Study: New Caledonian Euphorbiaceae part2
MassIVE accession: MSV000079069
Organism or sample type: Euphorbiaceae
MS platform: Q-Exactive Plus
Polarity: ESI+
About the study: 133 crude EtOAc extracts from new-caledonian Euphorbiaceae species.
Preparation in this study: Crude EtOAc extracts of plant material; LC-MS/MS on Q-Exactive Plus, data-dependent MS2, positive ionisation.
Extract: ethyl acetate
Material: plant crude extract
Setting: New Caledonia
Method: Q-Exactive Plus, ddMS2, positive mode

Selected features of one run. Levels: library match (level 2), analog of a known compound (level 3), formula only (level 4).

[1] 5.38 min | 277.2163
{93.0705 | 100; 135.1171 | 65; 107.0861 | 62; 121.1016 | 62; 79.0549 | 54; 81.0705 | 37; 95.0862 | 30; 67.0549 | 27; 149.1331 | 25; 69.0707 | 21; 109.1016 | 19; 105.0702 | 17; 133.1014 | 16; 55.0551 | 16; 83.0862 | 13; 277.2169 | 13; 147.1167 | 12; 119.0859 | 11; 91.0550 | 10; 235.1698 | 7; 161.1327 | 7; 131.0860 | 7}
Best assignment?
Fragment formulas: 107.0861 C8H11+, 93.0705 C7H9+, 79.0549 C6H7+. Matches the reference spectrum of FA 18:3;O: C18H30O3, ion [M+H-H2O]+. The places of the oxygens and of any double bond are not determined. (fatty acid)

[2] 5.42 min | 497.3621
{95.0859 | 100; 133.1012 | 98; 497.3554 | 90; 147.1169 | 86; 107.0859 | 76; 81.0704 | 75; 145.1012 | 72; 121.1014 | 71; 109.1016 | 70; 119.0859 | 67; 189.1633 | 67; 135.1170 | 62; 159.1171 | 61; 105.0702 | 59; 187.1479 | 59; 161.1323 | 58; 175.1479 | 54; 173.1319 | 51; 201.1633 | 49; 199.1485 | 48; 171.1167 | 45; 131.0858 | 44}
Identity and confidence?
Assigned ions: 119.0859 C9H11+, 109.1016 C8H13+, 107.0859 C8H11+, 105.0702 C8H9+, 95.0859 C7H11+, 81.0704 C6H9+. Neutral formula C32H50O5 ([M+H-H2O]+); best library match 3-O-acetyl-11-hydroxy-beta-boswellic acid, SMILES CC(=O)OC1CCC2(C)C(CCC3(C)C2C(O)C=C2C4C(C)C(C)CCC4(C)CCC23C)C1(C)C(=O)O. Compound class: Prenol lipids.

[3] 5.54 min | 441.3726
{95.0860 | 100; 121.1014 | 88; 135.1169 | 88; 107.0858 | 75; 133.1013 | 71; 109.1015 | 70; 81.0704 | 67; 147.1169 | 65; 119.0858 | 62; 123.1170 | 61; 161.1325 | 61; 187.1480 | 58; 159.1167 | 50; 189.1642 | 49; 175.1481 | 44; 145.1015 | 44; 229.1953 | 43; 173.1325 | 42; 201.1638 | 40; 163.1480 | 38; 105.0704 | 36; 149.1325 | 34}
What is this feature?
Fragment formulas: 109.1015 C8H13+, 107.0858 C8H11+, 95.0860 C7H11+, 81.0704 C6H9+. Formula C30H52O4, ion [M+H-2H2O]+. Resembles Protopanaxatriol (CC(C)=CCCC(C)(O)C1CCC2(C)C1C(O)CC1C3(C)CCC(O)C(C)(C)C3C(O)CC12C) but not peak for peak; possibly an isomer. Class: Lipids and lipid-like molecules / Prenol lipids.

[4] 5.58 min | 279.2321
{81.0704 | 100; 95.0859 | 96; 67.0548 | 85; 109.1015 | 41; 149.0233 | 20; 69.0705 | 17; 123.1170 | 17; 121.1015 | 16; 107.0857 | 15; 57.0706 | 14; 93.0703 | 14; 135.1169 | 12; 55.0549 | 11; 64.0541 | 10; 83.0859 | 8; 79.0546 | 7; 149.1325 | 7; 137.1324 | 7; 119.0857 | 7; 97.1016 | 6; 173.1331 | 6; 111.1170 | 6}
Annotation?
Peaks explained: 109.1015 C8H13+, 95.0859 C7H11+, 81.0704 C6H9+, 67.0548 C5H7+. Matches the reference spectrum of FA 18:2;O: C18H32O3, ion [M+H-H2O]+. (fatty acid)

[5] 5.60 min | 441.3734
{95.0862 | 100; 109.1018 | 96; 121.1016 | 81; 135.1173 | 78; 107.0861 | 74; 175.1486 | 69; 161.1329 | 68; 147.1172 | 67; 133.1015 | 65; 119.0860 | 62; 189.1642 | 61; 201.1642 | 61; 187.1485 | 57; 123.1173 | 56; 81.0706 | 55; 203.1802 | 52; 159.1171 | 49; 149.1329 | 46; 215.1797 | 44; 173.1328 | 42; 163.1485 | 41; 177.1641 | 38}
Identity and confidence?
Fragment formulas: 119.0860 C9H11+, 109.1018 C8H13+, 107.0861 C8H11+, 95.0862 C7H11+. Neutral formula C30H48O2 ([M+H]+); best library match 22-Hydoxy-2-hopen-1-one, SMILES CC(C)(O)C1CCC2(C)C1CCC1(C)C2CCC2C3(C)C(=O)C=CC(C)(C)C3CCC21C. The spectrum does not separate it from Soyaspongenol C (CC1(C)C=CC2(C)CCC3(C)C(=CCC4C5(C)CCC(O)C(C)(CO)C5CCC43C)C2C1).

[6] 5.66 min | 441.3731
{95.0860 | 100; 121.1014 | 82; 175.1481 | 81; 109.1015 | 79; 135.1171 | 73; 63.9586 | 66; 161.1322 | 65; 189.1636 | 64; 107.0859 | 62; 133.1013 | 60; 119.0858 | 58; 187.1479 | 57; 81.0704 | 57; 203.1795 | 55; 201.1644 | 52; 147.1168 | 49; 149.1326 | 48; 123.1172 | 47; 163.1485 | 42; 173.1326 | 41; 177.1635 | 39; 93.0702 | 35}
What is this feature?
Fragments: 109.1015 C8H13+, 95.0860 C7H11+. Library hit: Soyaspongenol C; C30H48O2; [M+H]+; CC1(C)C=CC2(C)CCC3(C)C(=CCC4C5(C)CCC(O)C(C)(CO)C5CCC43C)C2C1. Could also be 22-Hydoxy-2-hopen-1-one (CC(C)(O)C1CCC2(C)C1CCC1(C)C2CCC2C3(C)C(=O)C=CC(C)(C)C3CCC21C). (Lipids and lipid-like molecules > Prenol lipids)

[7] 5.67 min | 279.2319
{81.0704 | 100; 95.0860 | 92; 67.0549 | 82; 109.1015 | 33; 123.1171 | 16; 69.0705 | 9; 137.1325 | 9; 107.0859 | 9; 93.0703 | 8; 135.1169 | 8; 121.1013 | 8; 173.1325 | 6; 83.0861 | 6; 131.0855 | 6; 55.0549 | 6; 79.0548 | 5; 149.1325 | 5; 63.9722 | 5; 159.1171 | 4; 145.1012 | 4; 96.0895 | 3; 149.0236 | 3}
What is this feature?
Peaks explained: 95.0860 C7H11+, 81.0704 C6H9+, 67.0549 C5H7+. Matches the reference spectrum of FA 18:3: C18H30O2, ion [M+H]+. Compound class: fatty acid.

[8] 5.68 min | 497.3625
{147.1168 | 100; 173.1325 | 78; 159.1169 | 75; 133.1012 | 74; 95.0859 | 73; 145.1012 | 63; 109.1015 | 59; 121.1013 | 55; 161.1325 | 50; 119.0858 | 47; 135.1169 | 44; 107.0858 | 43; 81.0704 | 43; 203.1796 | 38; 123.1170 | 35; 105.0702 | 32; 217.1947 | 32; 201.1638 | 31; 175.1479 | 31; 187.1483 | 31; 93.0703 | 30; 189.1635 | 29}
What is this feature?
Peaks explained: 119.0858 C9H11+, 109.1015 C8H13+, 95.0859 C7H11+. 3-O-acetyl-11-hydroxy-beta-boswellic acid, C32H50O5, [M+H-H2O]+, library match (level 2). SMILES CC(=O)OC1CCC2(C)C(CCC3(C)C2C(O)C=C2C4C(C)C(C)CCC4(C)CCC23C)C1(C)C(=O)O. (Lipids and lipid-like molecules / Prenol lipids)

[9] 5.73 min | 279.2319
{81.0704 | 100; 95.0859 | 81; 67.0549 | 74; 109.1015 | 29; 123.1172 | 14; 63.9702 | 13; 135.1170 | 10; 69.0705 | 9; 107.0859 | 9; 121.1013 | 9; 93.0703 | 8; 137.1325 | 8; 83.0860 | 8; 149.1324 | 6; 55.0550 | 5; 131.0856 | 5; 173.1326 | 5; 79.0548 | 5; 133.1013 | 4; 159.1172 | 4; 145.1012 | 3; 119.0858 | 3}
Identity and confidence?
Peaks explained: 95.0859 C7H11+, 81.0704 C6H9+, 67.0549 C5H7+. [M+H]+ of FA 18:3, C18H30O2; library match, given at the level the spectrum supports. Class: fatty acid.

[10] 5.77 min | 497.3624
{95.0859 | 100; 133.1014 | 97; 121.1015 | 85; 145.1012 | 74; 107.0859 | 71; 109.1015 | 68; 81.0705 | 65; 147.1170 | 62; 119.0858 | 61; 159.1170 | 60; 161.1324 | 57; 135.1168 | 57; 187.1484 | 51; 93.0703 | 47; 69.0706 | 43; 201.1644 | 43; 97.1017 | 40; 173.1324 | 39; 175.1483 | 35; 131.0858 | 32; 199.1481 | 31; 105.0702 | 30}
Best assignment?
Fragment formulas: 109.1015 C8H13+, 107.0859 C8H11+, 95.0859 C7H11+. Level 2: 3-O-acetyl-11-hydroxy-beta-boswellic acid | C32H50O5 | [M+H-H2O]+ | CC(=O)OC1CCC2(C)C(CCC3(C)C2C(O)C=C2C4C(C)C(C)CCC4(C)CCC23C)C1(C)C(=O)O. Class: Prenol lipids.

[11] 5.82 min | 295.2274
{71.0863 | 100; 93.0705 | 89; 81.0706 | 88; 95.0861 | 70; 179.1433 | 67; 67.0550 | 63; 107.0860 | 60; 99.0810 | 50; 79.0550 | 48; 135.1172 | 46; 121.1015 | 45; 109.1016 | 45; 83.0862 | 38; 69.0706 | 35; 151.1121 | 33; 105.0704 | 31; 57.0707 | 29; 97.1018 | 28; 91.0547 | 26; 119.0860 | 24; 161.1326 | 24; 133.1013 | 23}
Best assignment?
Peaks explained: 93.0705 C7H9+, 71.0863 C5H11+. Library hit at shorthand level: FA 18:3;O | C18H30O3 | [M+H]+. Class: fatty acid.

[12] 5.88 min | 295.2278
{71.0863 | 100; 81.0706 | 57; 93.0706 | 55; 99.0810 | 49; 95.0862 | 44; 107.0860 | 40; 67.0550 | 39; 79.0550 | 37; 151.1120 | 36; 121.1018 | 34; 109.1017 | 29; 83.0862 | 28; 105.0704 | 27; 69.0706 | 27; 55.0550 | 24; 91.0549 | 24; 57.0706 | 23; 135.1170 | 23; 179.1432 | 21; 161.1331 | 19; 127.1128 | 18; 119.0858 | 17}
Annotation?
Fragments: 93.0706 C7H9+, 81.0706 C6H9+, 71.0863 C5H11+. C18H30O3, seen as [M+H]+: FA 18:3;O. Only the carbons, unsaturation and extra oxygens of the chain are known. (fatty acid)

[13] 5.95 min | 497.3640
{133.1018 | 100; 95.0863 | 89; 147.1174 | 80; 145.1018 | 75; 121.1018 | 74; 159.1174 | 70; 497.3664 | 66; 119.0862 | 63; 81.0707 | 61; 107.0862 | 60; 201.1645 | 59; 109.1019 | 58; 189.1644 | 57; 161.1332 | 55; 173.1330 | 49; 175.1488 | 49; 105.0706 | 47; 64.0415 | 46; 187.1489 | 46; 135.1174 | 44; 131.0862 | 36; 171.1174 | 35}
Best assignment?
Peaks explained: 119.0862 C9H11+, 95.0863 C7H11+. Neutral formula C32H50O5 ([M+H-H2O]+); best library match 3-O-acetyl-11-hydroxy-beta-boswellic acid, SMILES OC(=O)C1(C)C(OC(C)=O)CCC2(C)C1CCC1(C)C2C(O)C=C2C3C(C)C(C)CCC3(C)CCC21C. Class: Lipids and lipid-like molecules / Prenol lipids.

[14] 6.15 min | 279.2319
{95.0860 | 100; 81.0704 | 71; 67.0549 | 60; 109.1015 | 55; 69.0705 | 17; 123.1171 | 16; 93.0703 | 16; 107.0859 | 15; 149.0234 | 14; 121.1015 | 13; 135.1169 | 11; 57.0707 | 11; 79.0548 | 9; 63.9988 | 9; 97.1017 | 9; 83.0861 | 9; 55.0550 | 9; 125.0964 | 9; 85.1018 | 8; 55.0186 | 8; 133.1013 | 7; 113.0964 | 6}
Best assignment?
Peaks explained: 95.0860 C7H11+, 81.0704 C6H9+. Lipid FA 18:2;O (C18H32O3, [M+H-H2O]+), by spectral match. Class: fatty acid.

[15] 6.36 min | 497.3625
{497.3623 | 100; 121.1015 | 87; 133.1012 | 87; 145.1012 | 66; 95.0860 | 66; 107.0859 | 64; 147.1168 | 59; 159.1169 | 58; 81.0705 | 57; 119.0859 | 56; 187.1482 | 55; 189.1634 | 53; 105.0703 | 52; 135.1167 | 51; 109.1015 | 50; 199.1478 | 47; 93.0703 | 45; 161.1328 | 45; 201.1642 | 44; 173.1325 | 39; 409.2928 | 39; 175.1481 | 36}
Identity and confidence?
Fragments: 107.0859 C8H11+, 95.0860 C7H11+, 81.0705 C6H9+. [M+H-H2O]+ of 3-O-acetyl-11-hydroxy-beta-boswellic acid (C32H50O5); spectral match. C1(C)(C(=O)O)C(OC(C)=O)CCC2(C)C1CCC1(C)C2C(O)C=C2C3C(C)C(C)CCC3(C)CCC21C. Class: Lipids and lipid-like molecules / Prenol lipids.

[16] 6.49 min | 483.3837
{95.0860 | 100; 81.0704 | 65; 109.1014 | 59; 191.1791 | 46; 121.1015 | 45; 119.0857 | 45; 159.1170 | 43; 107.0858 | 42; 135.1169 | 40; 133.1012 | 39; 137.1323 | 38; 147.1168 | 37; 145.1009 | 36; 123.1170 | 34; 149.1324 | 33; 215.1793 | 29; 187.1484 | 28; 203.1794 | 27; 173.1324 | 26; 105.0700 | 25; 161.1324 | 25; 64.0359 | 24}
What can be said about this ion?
Fragments: 109.1014 C8H13+, 95.0860 C7H11+, 81.0704 C6H9+. C32H50O3, [M+H]+: C=C(C)C1CCC2(COC(C)=O)CCC3(C)C(CCC4C5(C)CCC(=O)C(C)(C)C5CCC43C)C12 or an isomer (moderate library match). Class: Lipids and lipid-like molecules / Prenol lipids.

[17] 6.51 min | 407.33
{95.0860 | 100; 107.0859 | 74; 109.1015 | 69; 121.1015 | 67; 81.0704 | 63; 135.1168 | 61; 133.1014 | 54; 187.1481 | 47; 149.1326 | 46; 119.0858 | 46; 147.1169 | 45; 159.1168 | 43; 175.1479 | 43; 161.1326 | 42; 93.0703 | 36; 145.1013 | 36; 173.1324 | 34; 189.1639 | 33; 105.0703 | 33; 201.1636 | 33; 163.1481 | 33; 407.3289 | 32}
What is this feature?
Unknown.

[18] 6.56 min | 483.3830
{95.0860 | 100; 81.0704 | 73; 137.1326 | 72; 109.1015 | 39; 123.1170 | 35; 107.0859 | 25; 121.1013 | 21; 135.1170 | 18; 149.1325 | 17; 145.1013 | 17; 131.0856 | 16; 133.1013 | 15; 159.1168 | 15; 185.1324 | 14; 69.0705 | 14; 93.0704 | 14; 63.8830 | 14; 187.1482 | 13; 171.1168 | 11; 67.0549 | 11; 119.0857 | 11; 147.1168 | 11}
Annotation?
Fragments: 137.1326 C10H17+, 95.0860 C7H11+, 81.0704 C6H9+. [M+H]+ of C32H50O3; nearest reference C=C(C)C1CCC2(COC(C)=O)CCC3(C)C(CCC4C5(C)CCC(=O)C(C)(C)C5CCC43C)C12, or a close isomer. Compound class: Lipids and lipid-like molecules > Prenol lipids.

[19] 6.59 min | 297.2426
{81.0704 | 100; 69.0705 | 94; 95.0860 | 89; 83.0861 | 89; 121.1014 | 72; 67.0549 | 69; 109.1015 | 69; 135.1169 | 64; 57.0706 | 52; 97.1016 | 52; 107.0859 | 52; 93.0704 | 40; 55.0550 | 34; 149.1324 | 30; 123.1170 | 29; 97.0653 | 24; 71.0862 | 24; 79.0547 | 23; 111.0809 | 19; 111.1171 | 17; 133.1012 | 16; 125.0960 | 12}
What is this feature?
Peaks explained: 95.0860 C7H11+, 81.0704 C6H9+, 69.0705 C5H9+. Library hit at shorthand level: FA 18:2;O | C18H32O3 | [M+H]+. (fatty acid)

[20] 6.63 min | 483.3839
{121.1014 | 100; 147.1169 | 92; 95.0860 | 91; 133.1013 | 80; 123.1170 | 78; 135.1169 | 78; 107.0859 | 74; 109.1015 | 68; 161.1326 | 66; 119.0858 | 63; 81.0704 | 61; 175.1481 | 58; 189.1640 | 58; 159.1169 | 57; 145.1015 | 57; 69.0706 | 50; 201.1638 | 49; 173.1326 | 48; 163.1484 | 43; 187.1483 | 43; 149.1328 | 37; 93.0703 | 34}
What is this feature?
Fragments: 119.0858 C9H11+, 109.1015 C8H13+, 107.0859 C8H11+, 95.0860 C7H11+. [M+H]+ of C32H50O3; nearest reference C=C(C)C1CCC2(COC(C)=O)CCC3(C)C(CCC4C5(C)CCC(=O)C(C)(C)C5CCC43C)C12, or a close isomer. Class: Prenol lipids.

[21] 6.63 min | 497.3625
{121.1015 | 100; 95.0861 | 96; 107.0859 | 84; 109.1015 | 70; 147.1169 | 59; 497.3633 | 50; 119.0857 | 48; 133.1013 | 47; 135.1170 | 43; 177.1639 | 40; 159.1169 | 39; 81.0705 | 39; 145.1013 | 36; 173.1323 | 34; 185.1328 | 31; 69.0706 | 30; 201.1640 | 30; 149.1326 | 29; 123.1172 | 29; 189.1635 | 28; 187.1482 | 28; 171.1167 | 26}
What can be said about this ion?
Main product ions: 185.1328 C14H17+, 119.0857 C9H11+, 109.1015 C8H13+, 107.0859 C8H11+, 95.0861 C7H11+, 81.0705 C6H9+. Level 2: 3-O-acetyl-11-hydroxy-beta-boswellic acid | C32H50O5 | [M+H-H2O]+ | CC(=O)OC1CCC2(C)C(CCC3(C)C2C(O)C=C2C4C(C)C(C)CCC4(C)CCC23C)C1(C)C(=O)O. (Prenol lipids)

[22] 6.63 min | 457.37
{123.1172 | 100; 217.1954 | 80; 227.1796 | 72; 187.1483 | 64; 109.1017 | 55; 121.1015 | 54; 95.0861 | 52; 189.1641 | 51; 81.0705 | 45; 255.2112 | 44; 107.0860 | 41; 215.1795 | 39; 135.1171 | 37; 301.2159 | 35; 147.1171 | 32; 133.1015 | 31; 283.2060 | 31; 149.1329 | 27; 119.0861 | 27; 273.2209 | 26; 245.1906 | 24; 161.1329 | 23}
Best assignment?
Main product ions: 217.1954 C16H25+, 189.1641 C14H21+, 109.1017 C8H13+, 107.0860 C8H11+, 95.0861 C7H11+, 81.0705 C6H9+. Formula C30H48O3, ion [M+H]+. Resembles Ursolic acid (CC1CCC2(C(=O)O)CCC3(C)C(=CCC4C5(C)CCC(O)C(C)(C)C5CCC43C)C2C1C) but not peak for peak; possibly an isomer. Belongs to Prenol lipids.

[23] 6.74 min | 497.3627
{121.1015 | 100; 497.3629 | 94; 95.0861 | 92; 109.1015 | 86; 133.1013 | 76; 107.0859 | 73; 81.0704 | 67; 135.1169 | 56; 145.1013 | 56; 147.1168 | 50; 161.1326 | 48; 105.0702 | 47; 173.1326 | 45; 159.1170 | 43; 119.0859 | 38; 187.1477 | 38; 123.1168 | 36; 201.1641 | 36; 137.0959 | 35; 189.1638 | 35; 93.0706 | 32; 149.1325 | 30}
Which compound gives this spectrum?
Main product ions: 109.1015 C8H13+, 107.0859 C8H11+, 95.0861 C7H11+, 81.0704 C6H9+. Putatively 3-O-acetyl-11-hydroxy-beta-boswellic acid (C32H50O5, [M+H-H2O]+): CC(=O)OC1CCC2(C)C(CCC3(C)C2C(O)C=C2C4C(C)C(C)CCC4(C)CCC23C)C1(C)C(=O)O. Belongs to Lipids and lipid-like molecules / Prenol lipids.

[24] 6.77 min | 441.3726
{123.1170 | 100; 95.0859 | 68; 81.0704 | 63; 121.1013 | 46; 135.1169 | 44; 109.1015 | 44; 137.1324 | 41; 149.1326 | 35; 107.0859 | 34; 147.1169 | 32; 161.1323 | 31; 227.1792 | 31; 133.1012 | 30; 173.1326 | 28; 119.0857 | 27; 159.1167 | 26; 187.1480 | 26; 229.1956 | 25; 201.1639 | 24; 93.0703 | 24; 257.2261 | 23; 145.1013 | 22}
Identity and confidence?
Fragments: 109.1015 C8H13+, 95.0859 C7H11+, 81.0704 C6H9+. Formula C30H52O4, ion [M+H-2H2O]+. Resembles Protopanaxatriol (CC(C)=CCCC(C)(O)C1CCC2(C)C1C(O)CC1C3(C)CCC(O)C(C)(C)C3C(O)CC12C) but not peak for peak; possibly an isomer. Compound class: Lipids and lipid-like molecules > Prenol lipids.

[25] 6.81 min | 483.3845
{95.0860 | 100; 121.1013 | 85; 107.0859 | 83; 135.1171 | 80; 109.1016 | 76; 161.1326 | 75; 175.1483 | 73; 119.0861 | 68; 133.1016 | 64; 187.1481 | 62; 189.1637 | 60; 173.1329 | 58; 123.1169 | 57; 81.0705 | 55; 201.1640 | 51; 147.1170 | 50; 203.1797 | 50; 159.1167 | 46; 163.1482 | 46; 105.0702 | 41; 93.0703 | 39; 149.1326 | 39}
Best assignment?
Fragment formulas: 119.0861 C9H11+, 109.1016 C8H13+, 107.0859 C8H11+, 95.0860 C7H11+. Level 3: C32H50O3 | [M+H]+ | C=C(C)C1CCC2(COC(C)=O)CCC3(C)C(CCC4C5(C)CCC(=O)C(C)(C)C5CCC43C)C12 or isomer. Compound class: Prenol lipids.
